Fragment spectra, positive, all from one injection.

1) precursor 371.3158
strong (>30%): 129.054 [C6H9O3+] 101.060 [C5H9O2+] 147.065 [C6H11O4+] 111.044 [C6H7O2+]
medium (5-30%): 57.070 [C4H9+ (piece *CCCC)] 71.086 [C5H11+] 55.055 [C4H7+] 187.915 83.050 [C5H7O+] 158.990 76.079 83.054
Identity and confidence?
Neutral formula C22H42O4 ([M+H]+); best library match Di(2-ethylhexyl) adipate, SMILES C(CCCC(=O)OCC(CC)CCCC)C(=O)OCC(CC)CCCC. It comes off at 6.8 min.

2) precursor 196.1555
strong (>30%): 112.087 [C5H10N3+ (loss of C4H8N2)] 138.102 [C7H12N3+ (loss of C2H6N2)] 100.076 164.042 196.155 [C9H18N5+ precursor] 114.102 [C5H12N3+ (loss of C4H6N2)] 153.113 [C7H13N4+ (loss of C2H5N)] 179.129 [C9H15N4+ (loss of NH3)] 155.129 [C7H15N4+ (loss of C2H3N)] 85.076 [C4H9N2+] 113.107 [C6H13N2+ (loss of C3H5N3)] 70.066 [C4H8N+] 97.076 [C5H9N2+ (loss of C4H9N3)] 111.092 [C6H11N2+ (loss of C3H7N3)]
medium (5-30%): 72.081 [C4H10N+] 59.061 [C2H7N2+] 114.091 103.944 112.995 115.915 74.088 84.881
What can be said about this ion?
The ion is C9H18N5+. (p = 0.99). It comes off at 7.0 min.

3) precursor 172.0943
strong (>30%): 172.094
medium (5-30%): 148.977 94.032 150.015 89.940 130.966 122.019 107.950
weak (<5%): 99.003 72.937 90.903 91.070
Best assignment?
Unassigned. It comes off at 4.0 min.

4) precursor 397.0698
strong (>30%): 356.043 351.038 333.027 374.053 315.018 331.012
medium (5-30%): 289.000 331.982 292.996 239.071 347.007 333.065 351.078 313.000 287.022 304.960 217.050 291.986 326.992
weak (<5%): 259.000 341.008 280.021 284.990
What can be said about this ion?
Unassigned. It comes off at 4.1 min.

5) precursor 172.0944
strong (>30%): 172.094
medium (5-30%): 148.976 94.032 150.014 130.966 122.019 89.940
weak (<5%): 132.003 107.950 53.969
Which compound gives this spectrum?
Not annotated. It comes off at 4.3 min.

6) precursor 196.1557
strong (>30%): 112.087 [C5H10N3+ (loss of C4H8N2)] 138.102 [C7H12N3+ (loss of C2H6N2)] 100.076 85.076 [C4H9N2+] 164.042 114.102 [C5H12N3+ (loss of C4H6N2)] 155.129 [C7H15N4+ (loss of C2H3N)] 179.129 [C9H15N4+ (loss of NH3)] 153.113 [C7H13N4+ (loss of C2H5N)] 70.066 [C4H8N+] 114.091 113.107 [C6H13N2+ (loss of C3H5N3)] 72.081 [C4H10N+]
medium (5-30%): 111.091 [C6H11N2+ (loss of C3H7N3)] 152.038 196.154 [C9H18N5+ precursor] 113.963 172.978 118.924 133.823 59.061 [C2H7N2+] 80.113
Which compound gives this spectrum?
The ion is C9H18N5+. (p = 0.99). It comes off at 6.7 min.

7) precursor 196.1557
strong (>30%): 112.087 [C5H10N3+ (loss of C4H8N2)] 100.076 138.102 [C7H12N3+ (loss of C2H6N2)] 164.042 114.102 [C5H12N3+ (loss of C4H6N2)] 155.129 [C7H15N4+ (loss of C2H3N)] 196.155 [C9H18N5+ precursor] 179.129 [C9H15N4+ (loss of NH3)] 70.066 [C4H8N+] 113.107 [C6H13N2+ (loss of C3H5N3)] 85.076 [C4H9N2+] 153.113 [C7H13N4+ (loss of C2H5N)]
medium (5-30%): 111.092 [C6H11N2+ (loss of C3H7N3)] 114.091 136.086 [C7H10N3+ (loss of C2H8N2)] 110.071 [C5H8N3+ (loss of C4H10N2)] 72.081 [C4H10N+] 87.092 [C4H11N2+] 182.819 59.061 [C2H7N2+]
Annotation?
The ion is C9H18N5+. (p = 0.99). It comes off at 6.8 min.

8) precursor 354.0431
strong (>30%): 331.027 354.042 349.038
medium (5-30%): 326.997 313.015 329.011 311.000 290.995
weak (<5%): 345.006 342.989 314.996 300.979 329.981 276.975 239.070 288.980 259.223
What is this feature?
No confident match or formula. It comes off at 4.1 min.

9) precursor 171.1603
strong (>30%): 113.107 [C6H13N2+ (loss of C2H6N2)] 154.133 [C8H16N3+ (loss of NH3)]
medium (5-30%): 89.071 111.092 [C6H11N2+ (loss of C2H8N2)] 72.045 72.081 [C4H10N+ (loss of C4H9N3)] 85.076 [C4H9N2+ (loss of C4H10N2)] 94.032 171.162 [C8H19N4+ precursor] 60.056 83.086 [C6H11+ (loss of C2H8N4)] 110.070
weak (<5%): 57.071 [C4H9+] 67.936 86.103
Identity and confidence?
Likely formula C8H18N4 ([M+H]+, ion C8H19N4+). (p = 0.84). It comes off at 6.5 min.

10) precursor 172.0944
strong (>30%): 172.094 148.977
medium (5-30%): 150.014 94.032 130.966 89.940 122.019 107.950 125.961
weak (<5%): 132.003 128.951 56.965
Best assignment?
Not annotated. It comes off at 3.9 min.

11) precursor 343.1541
strong (>30%): 343.153 [C20H23O5+ precursor] 69.070 [C5H9+] 205.049 [C11H9O4+] 257.080 [C15H13O4+ (loss of C5H10O)] 275.091 [C15H15O5+ (loss of C5H8)]
medium (5-30%): 229.086 [C14H13O3+] 195.028 [C9H7O5+]
weak (<5%): 240.231 328.120 113.938 210.157 198.984 160.860 243.174 [C17H23O+ (loss of C3O4)] 53.965
Which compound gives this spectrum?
The ion is C20H23O5+. (p = 0.99). It comes off at 4.8 min.

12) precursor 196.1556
strong (>30%): 112.087 [C5H10N3+ (loss of C4H8N2)] 164.042 138.103 [C7H12N3+ (loss of C2H6N2)] 100.076 70.066 [C4H8N+] 114.103 [C5H12N3+ (loss of C4H6N2)] 196.155 [C9H18N5+ precursor] 85.076 [C4H9N2+] 153.113 [C7H13N4+ (loss of C2H5N)] 179.129 [C9H15N4+ (loss of NH3)] 111.092 [C6H11N2+ (loss of C3H7N3)] 113.107 [C6H13N2+ (loss of C3H5N3)]
medium (5-30%): 72.081 [C4H10N+] 114.091 155.129 [C7H15N4+ (loss of C2H3N)] 97.076 [C5H9N2+ (loss of C4H9N3)] 167.993 71.061 [C3H7N2+] 59.061 [C2H7N2+] 64.003 56.050 [C3H6N+]
Identity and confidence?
The ion is C9H18N5+. (p = 0.99). It comes off at 6.9 min.

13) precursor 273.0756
strong (>30%): 273.075 [C15H13O5+ precursor]
medium (5-30%): 231.065 [C13H11O4+ (loss of C2H2O)] 216.042 [C12H8O4+•] 203.070 [C12H11O3+ (loss of C3H2O2)] 84.960 245.082 [C14H13O4+ (loss of CO)] 129.054 230.955
What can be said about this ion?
Likely formula C15H12O5 ([M+H]+, ion C15H13O5+). (p = 0.92). It comes off at 4.7 min.

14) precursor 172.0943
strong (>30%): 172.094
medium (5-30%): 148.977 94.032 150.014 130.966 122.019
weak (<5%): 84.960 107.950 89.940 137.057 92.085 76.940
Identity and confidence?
No annotation. It comes off at 4.5 min.

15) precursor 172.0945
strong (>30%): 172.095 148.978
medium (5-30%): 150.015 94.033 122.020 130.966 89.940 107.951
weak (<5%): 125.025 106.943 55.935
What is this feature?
Unknown. It comes off at 4.0 min.

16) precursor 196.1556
strong (>30%): 112.087 [C5H10N3+ (loss of C4H8N2)] 100.076 164.042 138.103 [C7H12N3+ (loss of C2H6N2)] 85.076 [C4H9N2+] 196.155 [C9H18N5+ precursor] 114.103 [C5H12N3+ (loss of C4H6N2)] 179.129 [C9H15N4+ (loss of NH3)] 113.107 [C6H13N2+ (loss of C3H5N3)] 70.066 [C4H8N+] 153.113 [C7H13N4+ (loss of C2H5N)] 155.129 [C7H15N4+ (loss of C2H3N)] 111.091 [C6H11N2+ (loss of C3H7N3)] 97.076 [C5H9N2+ (loss of C4H9N3)]
medium (5-30%): 72.081 [C4H10N+] 114.091 139.097 [C6H11N4+ (loss of C3H7N)] 59.061 [C2H7N2+] 56.050 [C3H6N+] 113.071 79.951
Which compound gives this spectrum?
The ion is C9H18N5+. (p = 0.99). It comes off at 6.9 min.

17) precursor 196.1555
strong (>30%): 112.087 [C5H10N3+ (loss of C4H8N2)] 196.155 [C9H18N5+ precursor] 100.076 138.102 [C7H12N3+ (loss of C2H6N2)] 164.042 179.129 [C9H15N4+ (loss of NH3)] 70.066 [C4H8N+] 153.113 [C7H13N4+ (loss of C2H5N)] 114.103 [C5H12N3+ (loss of C4H6N2)] 113.107 [C6H13N2+ (loss of C3H5N3)] 85.077 [C4H9N2+] 111.092 [C6H11N2+ (loss of C3H7N3)]
medium (5-30%): 155.129 [C7H15N4+ (loss of C2H3N)] 114.091 92.003 97.076 [C5H9N2+ (loss of C4H9N3)] 72.081 [C4H10N+] 179.092 163.140 137.106 [C8H13N2+ (loss of CH5N3)] 56.050 [C3H6N+] 59.061 [C2H7N2+] 59.998
What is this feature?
The ion is C9H18N5+. (p = 0.99). It comes off at 7.0 min.

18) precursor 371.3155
strong (>30%): 129.054 [C6H9O3+] 111.044 [C6H7O2+] 147.065 [C6H11O4+] 101.060 [C5H9O2+]
medium (5-30%): 71.086 [C5H11+] 83.049 [C5H7O+] 57.070 [C4H9+ (piece *CCCC)] 241.180 [C14H25O3+ (piece *C(=O)CCCCC(=O)OCC(CC)CCCC)]
weak (<5%): 288.959 207.117 320.058 61.036
What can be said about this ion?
Level 2: Di(2-ethylhexyl) adipate | C22H42O4 | [M+H]+ | C(CCC(=O)OCC(CC)CCCC)CC(=O)OCC(CC)CCCC. Belongs to Fatty Acyls. It comes off at 6.8 min.

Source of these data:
Instrument: LTQ Orbitrap
Preparation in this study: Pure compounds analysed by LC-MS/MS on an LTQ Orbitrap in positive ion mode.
Method: LTQ Orbitrap, positive mode
Material: pure plant-isolated natural compound
Run type: standard
Data set: MSMS-Chooser-[PF078-Stds-01]
